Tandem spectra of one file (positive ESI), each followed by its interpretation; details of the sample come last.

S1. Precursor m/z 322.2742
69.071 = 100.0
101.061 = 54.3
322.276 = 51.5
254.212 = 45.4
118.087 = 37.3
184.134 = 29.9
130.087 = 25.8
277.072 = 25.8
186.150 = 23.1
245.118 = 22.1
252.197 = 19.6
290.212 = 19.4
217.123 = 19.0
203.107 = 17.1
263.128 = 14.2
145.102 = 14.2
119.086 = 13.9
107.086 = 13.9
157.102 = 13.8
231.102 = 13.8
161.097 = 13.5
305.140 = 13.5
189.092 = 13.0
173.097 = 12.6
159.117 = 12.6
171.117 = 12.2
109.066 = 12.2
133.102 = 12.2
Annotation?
Assigned ions: 254.212 C15H28NO2+, 118.087 C5H12NO2+, 101.061 C5H9O2+, 69.071 C5H9+. Ion formula C20H36NO2+; adduct and structure open. Eluted at 7.8 min.

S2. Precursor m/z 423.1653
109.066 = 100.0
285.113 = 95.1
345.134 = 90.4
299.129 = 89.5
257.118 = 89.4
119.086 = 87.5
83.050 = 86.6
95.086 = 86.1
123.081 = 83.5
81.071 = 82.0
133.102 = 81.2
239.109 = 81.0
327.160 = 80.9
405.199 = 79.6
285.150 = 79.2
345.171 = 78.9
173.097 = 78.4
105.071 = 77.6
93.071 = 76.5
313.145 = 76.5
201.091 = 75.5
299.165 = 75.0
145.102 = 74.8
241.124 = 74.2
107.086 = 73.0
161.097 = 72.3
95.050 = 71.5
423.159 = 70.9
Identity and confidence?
Main product ions: 285.113 C17H17O4+, 119.086 C9H11+, 109.066 C7H9O+, 95.086 C7H11+, 83.050 C5H7O+, 81.071 C6H9+. Ion formula C21H27O9+; adduct and structure open. Eluted at 7.4 min.

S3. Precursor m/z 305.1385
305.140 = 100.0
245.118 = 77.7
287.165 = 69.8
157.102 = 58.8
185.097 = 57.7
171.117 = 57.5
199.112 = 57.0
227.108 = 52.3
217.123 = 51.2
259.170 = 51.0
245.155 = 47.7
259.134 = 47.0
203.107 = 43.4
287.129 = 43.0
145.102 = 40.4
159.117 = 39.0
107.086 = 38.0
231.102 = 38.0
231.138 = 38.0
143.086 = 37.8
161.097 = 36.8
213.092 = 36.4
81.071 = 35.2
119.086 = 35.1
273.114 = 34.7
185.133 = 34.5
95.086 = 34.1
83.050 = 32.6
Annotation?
Ion formula C17H21O5+; adduct and structure open. Eluted at 7.9 min.

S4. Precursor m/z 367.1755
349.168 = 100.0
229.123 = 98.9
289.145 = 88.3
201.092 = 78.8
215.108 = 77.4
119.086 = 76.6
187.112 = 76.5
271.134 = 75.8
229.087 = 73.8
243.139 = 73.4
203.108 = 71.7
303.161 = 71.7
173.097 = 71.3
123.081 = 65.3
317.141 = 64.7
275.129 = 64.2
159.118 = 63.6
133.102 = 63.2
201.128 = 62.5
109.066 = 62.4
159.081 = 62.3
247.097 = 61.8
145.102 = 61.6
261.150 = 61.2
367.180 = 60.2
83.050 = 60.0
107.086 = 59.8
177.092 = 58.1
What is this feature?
Main product ions: 349.168 C19H25O6+, 289.145 C17H21O4+, 229.123 C15H17O2+. Ion formula C19H27O7+; adduct and structure open. Eluted at 7.4 min.

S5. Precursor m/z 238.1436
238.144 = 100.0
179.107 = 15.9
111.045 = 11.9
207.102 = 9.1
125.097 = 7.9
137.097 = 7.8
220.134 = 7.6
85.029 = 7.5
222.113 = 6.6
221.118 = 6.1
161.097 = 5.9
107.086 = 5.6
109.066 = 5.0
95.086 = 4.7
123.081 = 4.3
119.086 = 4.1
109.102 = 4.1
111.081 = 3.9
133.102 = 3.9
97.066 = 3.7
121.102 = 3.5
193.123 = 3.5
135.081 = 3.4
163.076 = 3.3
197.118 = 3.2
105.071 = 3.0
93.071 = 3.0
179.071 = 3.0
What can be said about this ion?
Peaks explained: 207.102 C12H15O3+, 179.107 C11H15O2+, 137.097 C9H13O+, 125.097 C8H13O+, 111.045 C6H7O2+, 85.029 C4H5O2+. Ion formula C13H20NO3+; adduct and structure open. Eluted at 7.7 min.

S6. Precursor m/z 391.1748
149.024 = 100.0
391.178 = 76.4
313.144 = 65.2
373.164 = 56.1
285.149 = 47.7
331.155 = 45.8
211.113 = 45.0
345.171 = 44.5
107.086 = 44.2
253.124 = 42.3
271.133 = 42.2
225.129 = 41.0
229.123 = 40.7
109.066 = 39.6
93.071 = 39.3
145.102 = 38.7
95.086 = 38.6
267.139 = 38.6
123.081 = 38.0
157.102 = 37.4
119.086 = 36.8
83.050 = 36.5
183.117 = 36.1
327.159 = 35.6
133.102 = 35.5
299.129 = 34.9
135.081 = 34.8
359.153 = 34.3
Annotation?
Fragment formulas: 253.124 C17H17O2+, 211.113 C15H15O+, 149.024 C8H5O3+, 107.086 C8H11+. C21H27O7+; most likely C21H26O7 as [M+H]+. No structure assigned. Eluted at 7.7 min.

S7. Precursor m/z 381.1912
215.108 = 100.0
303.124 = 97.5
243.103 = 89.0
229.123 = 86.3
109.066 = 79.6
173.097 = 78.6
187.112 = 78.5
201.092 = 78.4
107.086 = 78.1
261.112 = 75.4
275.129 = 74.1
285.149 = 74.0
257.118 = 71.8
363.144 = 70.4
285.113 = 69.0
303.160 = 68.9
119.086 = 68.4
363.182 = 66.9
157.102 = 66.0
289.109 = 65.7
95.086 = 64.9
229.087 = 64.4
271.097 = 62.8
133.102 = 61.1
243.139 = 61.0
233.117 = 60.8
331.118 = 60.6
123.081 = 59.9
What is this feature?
Fragments: 303.124 C17H19O5+, 215.108 C14H15O2+, 173.097 C12H13O+, 109.066 C7H9O+. C20H29O7+; most likely C20H28O7 as [M+H]+. No structure assigned. Eluted at 7.3 min.

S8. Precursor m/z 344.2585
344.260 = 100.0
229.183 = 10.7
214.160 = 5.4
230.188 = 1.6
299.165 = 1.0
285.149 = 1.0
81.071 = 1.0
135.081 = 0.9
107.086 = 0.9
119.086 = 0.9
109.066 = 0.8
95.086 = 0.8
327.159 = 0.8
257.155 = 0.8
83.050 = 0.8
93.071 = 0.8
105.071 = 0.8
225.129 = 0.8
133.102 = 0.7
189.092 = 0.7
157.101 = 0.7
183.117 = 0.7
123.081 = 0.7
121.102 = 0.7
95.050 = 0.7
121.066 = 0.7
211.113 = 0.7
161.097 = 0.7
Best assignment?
Assigned ions: 214.160 C15H20N+, 119.086 C9H11+, 107.086 C8H11+, 81.071 C6H9+. Ion formula C22H34NO2+; adduct and structure open. Eluted at 7.5 min.

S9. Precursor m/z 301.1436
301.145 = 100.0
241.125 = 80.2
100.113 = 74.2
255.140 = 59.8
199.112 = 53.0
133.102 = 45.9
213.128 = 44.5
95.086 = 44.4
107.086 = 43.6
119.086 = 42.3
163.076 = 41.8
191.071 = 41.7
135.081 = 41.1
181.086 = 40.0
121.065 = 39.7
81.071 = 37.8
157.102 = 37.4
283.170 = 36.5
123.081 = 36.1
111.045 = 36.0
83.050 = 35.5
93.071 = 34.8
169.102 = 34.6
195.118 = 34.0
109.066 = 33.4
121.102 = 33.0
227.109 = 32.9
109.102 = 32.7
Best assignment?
Main product ions: 255.140 C17H19O2+, 241.125 C16H17O2+. Ion formula C18H21O4+; adduct and structure open. Eluted at 7.3 min.

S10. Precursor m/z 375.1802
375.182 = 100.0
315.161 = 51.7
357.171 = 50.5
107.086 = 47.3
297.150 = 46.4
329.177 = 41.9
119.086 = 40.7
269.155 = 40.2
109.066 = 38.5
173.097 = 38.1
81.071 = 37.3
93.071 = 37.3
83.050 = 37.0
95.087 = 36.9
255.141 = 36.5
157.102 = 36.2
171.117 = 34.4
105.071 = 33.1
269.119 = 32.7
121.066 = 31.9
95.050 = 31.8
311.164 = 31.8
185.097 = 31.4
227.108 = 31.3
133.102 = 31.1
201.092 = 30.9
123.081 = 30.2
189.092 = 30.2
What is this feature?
Fragments: 357.171 C21H25O5+, 329.177 C20H25O4+, 315.161 C19H23O4+, 107.086 C8H11+. Ion formula C21H27O6+; adduct and structure open. Eluted at 7.6 min.

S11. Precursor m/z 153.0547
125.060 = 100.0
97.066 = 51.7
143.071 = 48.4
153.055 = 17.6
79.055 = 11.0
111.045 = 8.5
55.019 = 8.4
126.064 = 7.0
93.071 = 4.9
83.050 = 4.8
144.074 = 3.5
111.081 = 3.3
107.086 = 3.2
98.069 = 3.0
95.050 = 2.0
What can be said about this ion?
Fragments: 125.060 C7H9O2+, 97.066 C6H9O+, 79.055 C6H7+. Ion formula C8H9O3+; adduct and structure open. Eluted at 7.3 min.

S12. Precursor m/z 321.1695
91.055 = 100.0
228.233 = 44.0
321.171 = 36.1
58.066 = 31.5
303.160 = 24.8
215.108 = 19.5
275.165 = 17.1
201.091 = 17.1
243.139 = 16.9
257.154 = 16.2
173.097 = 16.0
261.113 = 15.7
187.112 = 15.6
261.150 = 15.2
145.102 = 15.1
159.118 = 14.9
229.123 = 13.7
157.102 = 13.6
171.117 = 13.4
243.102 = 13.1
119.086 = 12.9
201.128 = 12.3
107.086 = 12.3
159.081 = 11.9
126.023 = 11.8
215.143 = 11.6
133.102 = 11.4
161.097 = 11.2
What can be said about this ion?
Assigned ions: 261.113 C15H17O4+, 243.139 C16H19O2+, 215.108 C14H15O2+, 201.091 C13H13O2+, 173.097 C12H13O+, 91.055 C7H7+. C18H25O5+; most likely C18H24O5 as [M+H]+. No structure assigned. Eluted at 7.4 min.

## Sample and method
Source given for the study: environmental samples
Preparation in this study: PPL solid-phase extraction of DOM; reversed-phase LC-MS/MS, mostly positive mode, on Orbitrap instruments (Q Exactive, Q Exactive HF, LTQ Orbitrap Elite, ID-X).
Extract: PPL solid-phase extraction
Method: laboratory 12
Material: algae extract 5% in marine DOM
Dataset: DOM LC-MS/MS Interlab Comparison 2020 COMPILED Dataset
